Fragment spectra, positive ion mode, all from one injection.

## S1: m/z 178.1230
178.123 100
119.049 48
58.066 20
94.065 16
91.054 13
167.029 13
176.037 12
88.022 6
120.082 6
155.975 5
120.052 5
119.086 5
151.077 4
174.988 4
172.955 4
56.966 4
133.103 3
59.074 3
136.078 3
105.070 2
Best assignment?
Likely formula C11H15NO ([M+H]+, ion C11H16NO+). Confidence 0.91. Elutes at 2.0 min.
Fragment ions: 58.066 C3H8N+ loss of C8H8O; 91.054 C7H7+ loss of C4H9NO; 94.065 C6H8N+ loss of C5H8O; 105.070 C8H9+ loss of C3H7NO; 119.049 C8H7O+ loss of C3H9N; 119.086 C9H11+ loss of C2H5NO; 178.123 precursor

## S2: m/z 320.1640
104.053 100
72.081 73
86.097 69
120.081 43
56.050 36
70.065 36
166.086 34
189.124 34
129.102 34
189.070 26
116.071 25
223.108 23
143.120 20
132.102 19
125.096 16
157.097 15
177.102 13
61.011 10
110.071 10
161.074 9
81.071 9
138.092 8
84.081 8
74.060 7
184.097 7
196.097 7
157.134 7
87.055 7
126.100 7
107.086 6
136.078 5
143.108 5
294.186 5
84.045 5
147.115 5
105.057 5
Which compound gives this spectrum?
Likely formula C13H25N3O4S ([M+H]+, ion C13H26N3O4S+). Likely class: Carboxylic acids and derivatives. Confidence 0.99. Elutes at 2.1 min.
Fragment ions: 56.050 C3H6N+; 61.011 C2H5S+; 70.065 C4H8N+; 72.081 C4H10N+; 74.060 C3H8NO+; 81.071 C6H9+; 84.045 C4H6NO+; 84.081 C5H10N+; 86.097 C5H12N+; 87.055 C3H7N2O+; 104.053 C4H10NS+; 107.086 C8H11+; 110.071 C5H8N3+; 116.071 C5H10NO2+; 120.081 C8H10N+; 125.096 C8H13O+ loss of C5H13N3O3S; 129.102 C6H13N2O+ loss of C7H13NO3S; 132.102 C6H14NO2+ loss of C7H12N2O2S; 138.092 C8H12NO+ loss of C5H14N2O3S; 157.097 C7H13N2O2+ loss of C6H13NO2S; 157.134 C8H17N2O+ loss of C5H9NO3S; 161.074 C6H13N2OS+ loss of C7H13NO3; 166.086 C9H12NO2+ loss of C4H14N2O2S; 177.102 C10H13N2O+ loss of C3H13NO3S; 184.097 C9H14NO3+ loss of C4H12N2OS; 189.070 C7H13N2O2S+ loss of C6H13NO2; 189.124 C8H17N2O3+ loss of C5H9NOS; 196.097 C10H14NO3+ loss of C3H12N2OS; 223.108 C11H15N2O3+ loss of C2H11NOS

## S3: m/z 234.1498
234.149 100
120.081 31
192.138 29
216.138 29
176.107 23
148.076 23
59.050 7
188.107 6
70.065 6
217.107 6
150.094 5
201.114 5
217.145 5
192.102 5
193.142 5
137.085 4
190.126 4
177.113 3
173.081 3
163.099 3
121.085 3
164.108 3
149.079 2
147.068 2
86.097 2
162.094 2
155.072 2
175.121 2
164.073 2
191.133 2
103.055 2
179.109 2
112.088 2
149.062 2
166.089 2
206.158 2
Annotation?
Composition C14H20NO2+; not identified further. Confidence 0.99. Elutes at 2.4 min.
Fragment ions: 59.050 C3H7O+ loss of C11H13NO; 70.065 C4H8N+ loss of C10H12O2; 86.097 C5H12N+ loss of C9H8O2; 103.055 C8H7+ loss of C6H13NO2; 120.081 C8H10N+ loss of C6H10O2; 148.076 C9H10NO+ loss of C5H10O; 164.108 C10H14NO+ loss of C4H6O; 176.107 C11H14NO+ loss of C3H6O; 188.107 C12H14NO+ loss of C2H6O; 192.102 C11H14NO2+ loss of C3H6; 192.138 C12H18NO+ loss of C2H2O; 201.114 C13H15NO+•; 216.138 C14H18NO+ loss of H2O; 217.145 C14H19NO+•; 234.149 precursor

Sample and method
Source: Mus musculus
Instrument: Q-Exactive
Preparation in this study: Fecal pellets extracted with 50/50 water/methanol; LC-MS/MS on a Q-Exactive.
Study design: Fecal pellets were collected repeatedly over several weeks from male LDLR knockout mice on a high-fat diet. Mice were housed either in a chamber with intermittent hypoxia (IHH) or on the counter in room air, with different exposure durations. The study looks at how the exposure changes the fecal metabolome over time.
Latitude and longitude as deposited: 32.84 N, 117.26 W
Genotype: LDLR knockout
Extract: 50/50 water/methanol
Time: collection 3
Treatment: intermittent hypoxia (IHH)
Material: feces
Dose: 4 weeks
Medium: high-fat diet
Setting: In chamber
Cage: 9
Project: Mouse Fecal Metabolites
